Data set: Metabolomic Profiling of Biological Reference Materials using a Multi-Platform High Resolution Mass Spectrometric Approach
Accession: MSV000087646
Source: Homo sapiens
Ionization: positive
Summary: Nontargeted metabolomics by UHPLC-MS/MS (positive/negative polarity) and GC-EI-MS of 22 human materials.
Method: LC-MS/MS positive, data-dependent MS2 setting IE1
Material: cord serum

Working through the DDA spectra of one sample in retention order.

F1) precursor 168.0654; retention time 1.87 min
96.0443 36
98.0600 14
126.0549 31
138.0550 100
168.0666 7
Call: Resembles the [M+H-2H2O]+ spectrum of N-acetylglucosamine (CC(=O)NC1C(O)OC(CO)C(O)C1O, m/z 186.0761); the precursor differs by -H2O. Ion formula C8H10NO3+. The link is tentative.
Peak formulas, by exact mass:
- m/z 96.0443 C5H6NO+
- m/z 98.0600 C5H8NO+
- m/z 126.0549 C6H8NO2+
- m/z 138.0550 C7H8NO2+
- m/z 168.0666 C8H10NO3+ precursor

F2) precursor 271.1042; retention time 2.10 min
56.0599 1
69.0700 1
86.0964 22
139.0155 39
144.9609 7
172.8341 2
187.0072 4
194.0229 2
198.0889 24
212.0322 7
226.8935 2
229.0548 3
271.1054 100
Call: Unassigned.

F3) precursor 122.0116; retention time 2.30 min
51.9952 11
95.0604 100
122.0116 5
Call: Unassigned.
